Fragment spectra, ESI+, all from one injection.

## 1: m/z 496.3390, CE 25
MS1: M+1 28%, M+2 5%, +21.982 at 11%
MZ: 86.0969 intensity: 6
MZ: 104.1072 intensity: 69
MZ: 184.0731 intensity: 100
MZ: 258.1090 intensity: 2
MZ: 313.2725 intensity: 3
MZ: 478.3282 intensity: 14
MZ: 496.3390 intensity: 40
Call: Fragments are those of a lysophosphatidylcholine. Mass fits LPC 16:0, C24H50NO7P, as [M+H]+. tR 5.5 min.
Peak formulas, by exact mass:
- 86.0969: C5H12N+
- 104.1072: C5H14NO+
- 184.0731: C5H15NO4P+
- 478.3282: C24H49NO6P+ (loss of H2O)
- 496.3390: C24H51NO7P+ precursor

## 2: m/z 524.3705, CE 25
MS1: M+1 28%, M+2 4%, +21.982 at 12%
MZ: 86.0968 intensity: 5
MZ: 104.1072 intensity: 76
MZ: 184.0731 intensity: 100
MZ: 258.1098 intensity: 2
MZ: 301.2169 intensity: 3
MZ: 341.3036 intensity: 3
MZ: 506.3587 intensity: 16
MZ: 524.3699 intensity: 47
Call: lysophosphatidylcholine; LPC 18:0; C26H54NO7P; [M+H]+. tR 5.5 min.
Peak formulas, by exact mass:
- 86.0968: C5H12N+
- 104.1072: C5H14NO+
- 184.0731: C5H15NO4P+
- 524.3699: C26H55NO7P+ precursor

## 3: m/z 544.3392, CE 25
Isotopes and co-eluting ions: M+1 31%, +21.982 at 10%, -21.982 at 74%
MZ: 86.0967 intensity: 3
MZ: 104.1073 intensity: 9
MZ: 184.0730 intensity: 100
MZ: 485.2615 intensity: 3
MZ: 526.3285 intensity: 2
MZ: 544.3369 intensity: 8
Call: Lipid: LPC 20:4 (C28H50NO7P, [M+H]+). tR 5.5 min.
Peak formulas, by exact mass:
- 104.1073: C5H14NO+
- 184.0730: C5H15NO4P+
- 544.3369: C28H51NO7P+ precursor

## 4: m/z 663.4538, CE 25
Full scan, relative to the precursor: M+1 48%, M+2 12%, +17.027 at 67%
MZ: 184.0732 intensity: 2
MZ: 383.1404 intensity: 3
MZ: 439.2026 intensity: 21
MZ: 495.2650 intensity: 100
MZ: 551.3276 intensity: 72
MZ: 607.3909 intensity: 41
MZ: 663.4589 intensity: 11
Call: [M+H]+ of Tris(2,4-di-tert-butylphenyl)phosphate (C42H63O4P); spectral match. CC(C)(C)c1ccc(OP(=O)(Oc2ccc(C(C)(C)C)cc2C(C)(C)C)Oc2ccc(C(C)(C)C)cc2C(C)(C)C)c(C(C)(C)C)c1. Belongs to Organic acids and derivatives / Organic phosphoric acids and derivatives. tR 5.5 min.
Peak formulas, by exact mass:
- 383.1404: C22H24O4P+
- 439.2026: C26H32O4P+
- 495.2650: C30H40O4P+
- 551.3276: C34H48O4P+
- 607.3909: C38H56O4P+ (loss of C4H8)
- 663.4589: C42H64O4P+ precursor

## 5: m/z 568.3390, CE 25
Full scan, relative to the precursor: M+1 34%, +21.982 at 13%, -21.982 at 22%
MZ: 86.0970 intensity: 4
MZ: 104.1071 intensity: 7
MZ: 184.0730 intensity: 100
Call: Fragments are those of a lysophosphatidylcholine. Mass fits LPC 22:6, C30H50NO7P, as [M+H]+. Double-bond position and branching are not determined. tR 5.5 min.
Peak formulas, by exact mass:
- 86.0970: C5H12N+
- 104.1071: C5H14NO+
- 184.0730: C5H15NO4P+

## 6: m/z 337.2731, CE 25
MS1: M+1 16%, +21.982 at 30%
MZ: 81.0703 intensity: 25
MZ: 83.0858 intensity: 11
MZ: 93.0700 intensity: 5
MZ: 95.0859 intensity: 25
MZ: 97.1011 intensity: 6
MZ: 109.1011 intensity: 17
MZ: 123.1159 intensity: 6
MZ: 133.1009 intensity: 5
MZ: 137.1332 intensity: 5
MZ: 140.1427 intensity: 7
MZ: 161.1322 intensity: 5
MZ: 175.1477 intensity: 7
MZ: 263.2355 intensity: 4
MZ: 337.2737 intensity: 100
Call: Composition C21H37O3+; not identified further. May be an in-source fragment. Estimated probability 1.00. tR 5.5 min.
Peak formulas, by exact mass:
- 81.0703: C6H9+
- 83.0858: C6H11+
- 93.0700: C7H9+
- 95.0859: C7H11+
- 97.1011: C7H13+
- 109.1011: C8H13+
- 133.1009: C10H13+
- 137.1332: C10H17+
- 161.1322: C12H17+
- 175.1477: C13H19+
- 337.2737: C21H37O3+ precursor

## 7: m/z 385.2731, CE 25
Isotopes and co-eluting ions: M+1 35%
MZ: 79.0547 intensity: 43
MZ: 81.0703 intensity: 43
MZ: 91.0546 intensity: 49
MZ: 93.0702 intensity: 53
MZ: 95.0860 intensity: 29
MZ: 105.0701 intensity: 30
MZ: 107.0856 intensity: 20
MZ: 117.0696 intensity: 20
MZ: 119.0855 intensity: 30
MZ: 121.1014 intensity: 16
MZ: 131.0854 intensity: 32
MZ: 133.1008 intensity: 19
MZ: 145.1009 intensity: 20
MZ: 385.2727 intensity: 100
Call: Composition C25H37O3+; not identified further. Estimated probability 1.00. tR 5.5 min.
Peak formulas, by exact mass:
- 79.0547: C6H7+
- 81.0703: C6H9+
- 91.0546: C7H7+
- 93.0702: C7H9+
- 95.0860: C7H11+
- 105.0701: C8H9+
- 107.0856: C8H11+
- 117.0696: C9H9+
- 119.0855: C9H11+
- 121.1014: C9H13+
- 131.0854: C10H11+
- 133.1008: C10H13+
- 145.1009: C11H13+
- 385.2727: C25H37O3+ precursor

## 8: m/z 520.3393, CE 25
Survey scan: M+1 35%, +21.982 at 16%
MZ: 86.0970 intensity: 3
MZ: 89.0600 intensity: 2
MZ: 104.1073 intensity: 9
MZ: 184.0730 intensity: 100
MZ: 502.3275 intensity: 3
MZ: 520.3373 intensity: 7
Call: lysophosphatidylcholine; LPC 18:2; C26H50NO7P; [M+H]+. tR 5.5 min.
Peak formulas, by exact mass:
- 104.1073: C5H14NO+
- 184.0730: C5H15NO4P+
- 520.3373: C26H51NO7P+ precursor

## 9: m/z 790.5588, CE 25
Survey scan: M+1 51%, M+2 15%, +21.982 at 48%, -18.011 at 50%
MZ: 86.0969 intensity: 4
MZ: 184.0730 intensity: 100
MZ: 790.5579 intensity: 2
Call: C42H81NO10P+; most likely C42H80NO10P as [M+H]+. No structure assigned. Class: Glycerophospholipids. Estimated probability 0.94. tR 5.5 min.
Peak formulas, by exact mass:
- 86.0969: C5H12N+
- 184.0730: C5H15NO4P+
- 790.5579: C42H81NO10P+ precursor

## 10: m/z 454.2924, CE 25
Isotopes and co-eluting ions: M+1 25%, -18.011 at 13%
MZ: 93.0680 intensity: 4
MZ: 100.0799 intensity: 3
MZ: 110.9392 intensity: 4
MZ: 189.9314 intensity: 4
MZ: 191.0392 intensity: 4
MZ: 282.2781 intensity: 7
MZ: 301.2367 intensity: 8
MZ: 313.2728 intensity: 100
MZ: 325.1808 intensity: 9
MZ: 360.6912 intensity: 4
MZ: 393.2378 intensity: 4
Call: Level 3: LPE 16:0 | C21H44NO7P | [M+H]+. tR 5.5 min.
Peak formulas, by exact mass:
- 301.2367: C17H33O4+

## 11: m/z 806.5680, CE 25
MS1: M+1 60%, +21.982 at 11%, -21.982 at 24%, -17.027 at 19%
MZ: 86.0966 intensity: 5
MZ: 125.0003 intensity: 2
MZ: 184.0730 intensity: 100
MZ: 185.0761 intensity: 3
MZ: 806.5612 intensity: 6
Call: Lipid: PC 38:6 (C46H80NO8P, [M+H]+). tR 5.5 min.
Peak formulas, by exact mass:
- 86.0966: C5H12N+
- 184.0730: C5H15NO4P+

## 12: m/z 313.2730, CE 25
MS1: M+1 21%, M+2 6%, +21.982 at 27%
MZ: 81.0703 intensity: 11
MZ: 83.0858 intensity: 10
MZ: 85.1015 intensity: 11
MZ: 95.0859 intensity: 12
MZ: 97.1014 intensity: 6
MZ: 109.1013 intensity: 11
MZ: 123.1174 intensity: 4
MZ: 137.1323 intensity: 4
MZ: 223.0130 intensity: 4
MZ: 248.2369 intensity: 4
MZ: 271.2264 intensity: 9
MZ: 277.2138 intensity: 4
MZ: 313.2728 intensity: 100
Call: Composition C19H37O3+; not identified further. Class: Glycerolipids. May be an in-source fragment. Estimated probability 1.00. tR 5.5 min.
Peak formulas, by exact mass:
- 81.0703: C6H9+
- 83.0858: C6H11+
- 85.1015: C6H13+
- 95.0859: C7H11+
- 97.1014: C7H13+
- 109.1013: C8H13+
- 123.1174: C9H15+
- 137.1323: C10H17+
- 271.2264: C16H31O3+ (loss of C3H6)
- 313.2728: C19H37O3+ precursor

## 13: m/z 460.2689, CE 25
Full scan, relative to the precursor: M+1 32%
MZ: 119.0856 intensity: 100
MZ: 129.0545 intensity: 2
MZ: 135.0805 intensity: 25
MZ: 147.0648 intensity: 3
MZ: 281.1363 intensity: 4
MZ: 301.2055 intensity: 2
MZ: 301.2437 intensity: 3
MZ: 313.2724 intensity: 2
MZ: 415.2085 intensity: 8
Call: No confident match or formula. tR 5.5 min.

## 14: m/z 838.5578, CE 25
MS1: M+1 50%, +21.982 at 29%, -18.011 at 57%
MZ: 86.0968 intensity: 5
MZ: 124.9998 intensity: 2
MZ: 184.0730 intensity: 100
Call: Composition C46H81NO10P+; not identified further. Class: Glycerophospholipids. Estimated probability 0.97. tR 5.5 min.
Peak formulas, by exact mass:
- 86.0968: C5H12N+
- 184.0730: C5H15NO4P+

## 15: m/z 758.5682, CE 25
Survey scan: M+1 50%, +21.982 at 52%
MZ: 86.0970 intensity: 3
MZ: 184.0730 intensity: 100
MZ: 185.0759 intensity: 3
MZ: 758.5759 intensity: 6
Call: PC 34:2, C42H80NO8P, [M+H]+; phosphatidylcholine by its class-specific fragments. tR 5.6 min.
Peak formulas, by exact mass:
- 184.0730: C5H15NO4P+
- 758.5759: C42H81NO8P+ precursor

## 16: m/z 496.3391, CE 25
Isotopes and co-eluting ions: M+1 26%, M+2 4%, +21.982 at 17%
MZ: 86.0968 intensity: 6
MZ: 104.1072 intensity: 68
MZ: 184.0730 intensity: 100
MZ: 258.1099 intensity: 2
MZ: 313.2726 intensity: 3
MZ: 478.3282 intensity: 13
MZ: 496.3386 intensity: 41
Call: lysophosphatidylcholine; LPC 16:0; C24H50NO7P; [M+H]+. tR 5.6 min.
Peak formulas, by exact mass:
- 86.0968: C5H12N+
- 104.1072: C5H14NO+
- 184.0730: C5H15NO4P+
- 478.3282: C24H49NO6P+ (loss of H2O)
- 496.3386: C24H51NO7P+ precursor

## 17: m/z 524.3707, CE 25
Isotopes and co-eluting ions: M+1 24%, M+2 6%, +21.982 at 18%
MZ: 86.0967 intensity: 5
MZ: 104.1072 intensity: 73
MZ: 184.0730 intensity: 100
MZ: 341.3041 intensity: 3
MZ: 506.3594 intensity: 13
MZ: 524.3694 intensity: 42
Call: [M+H]+ of LPC 18:0, C26H54NO7P (rule-based lipid annotation). tR 5.6 min.
Peak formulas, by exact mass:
- 86.0967: C5H12N+
- 104.1072: C5H14NO+
- 184.0730: C5H15NO4P+
- 506.3594: C26H53NO6P+ (loss of H2O)
- 524.3694: C26H55NO7P+ precursor

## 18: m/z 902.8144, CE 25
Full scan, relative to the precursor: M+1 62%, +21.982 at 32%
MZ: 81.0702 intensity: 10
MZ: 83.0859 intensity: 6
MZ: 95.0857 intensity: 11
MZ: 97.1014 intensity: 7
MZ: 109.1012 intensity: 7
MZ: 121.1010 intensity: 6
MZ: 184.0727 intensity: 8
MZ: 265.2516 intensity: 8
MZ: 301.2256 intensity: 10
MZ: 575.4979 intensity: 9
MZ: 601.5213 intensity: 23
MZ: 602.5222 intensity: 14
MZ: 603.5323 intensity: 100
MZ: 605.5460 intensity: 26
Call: Level 3: TG 54:3 | C57H104O6 | [M+NH4]+. Sum composition; the individual chains are not resolved. tR 5.6 min.
Peak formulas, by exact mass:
- 81.0702: C6H9+
- 83.0859: C6H11+
- 95.0857: C7H11+
- 97.1014: C7H13+
- 109.1012: C8H13+
- 121.1010: C9H13+
- 601.5213: C39H69O4+

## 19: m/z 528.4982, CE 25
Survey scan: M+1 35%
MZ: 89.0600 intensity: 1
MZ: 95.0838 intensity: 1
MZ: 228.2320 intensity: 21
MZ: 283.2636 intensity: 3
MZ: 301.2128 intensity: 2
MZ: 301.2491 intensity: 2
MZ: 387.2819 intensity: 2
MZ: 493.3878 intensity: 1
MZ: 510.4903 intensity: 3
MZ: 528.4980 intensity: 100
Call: Composition C32H66NO4+; not identified further. Estimated probability 0.94. tR 5.6 min.
Peak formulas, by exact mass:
- 228.2320: C14H30NO+
- 283.2636: C18H35O2+
- 510.4903: C32H64NO3+ (loss of H2O)
- 528.4980: C32H66NO4+ precursor

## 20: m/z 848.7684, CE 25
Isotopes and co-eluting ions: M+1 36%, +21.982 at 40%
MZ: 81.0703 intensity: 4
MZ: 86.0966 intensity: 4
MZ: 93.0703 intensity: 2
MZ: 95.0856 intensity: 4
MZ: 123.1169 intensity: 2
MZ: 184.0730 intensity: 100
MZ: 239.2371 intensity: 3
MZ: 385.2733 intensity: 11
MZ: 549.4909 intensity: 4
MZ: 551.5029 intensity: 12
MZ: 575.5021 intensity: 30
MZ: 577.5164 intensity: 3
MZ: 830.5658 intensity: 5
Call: Level 3: TG 50:2 | C53H98O6 | [M+NH4]+. tR 5.6 min.
Peak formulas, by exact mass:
- 385.2733: C25H37O3+
- 549.4909: C35H65O4+
- 551.5029: C35H67O4+
- 575.5021: C37H67O4+

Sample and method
Species: Mus musculus
Acquired on: Thermo Q Exactive Plus Orbitrap
Study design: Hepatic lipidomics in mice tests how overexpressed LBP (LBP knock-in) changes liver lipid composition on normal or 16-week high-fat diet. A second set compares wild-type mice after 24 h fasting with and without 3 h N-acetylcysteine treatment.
Material: liver
Treatment: 24 h fasting, no NAC
Genotype: wild type
Method: positive mode, reversed phase C18
Sample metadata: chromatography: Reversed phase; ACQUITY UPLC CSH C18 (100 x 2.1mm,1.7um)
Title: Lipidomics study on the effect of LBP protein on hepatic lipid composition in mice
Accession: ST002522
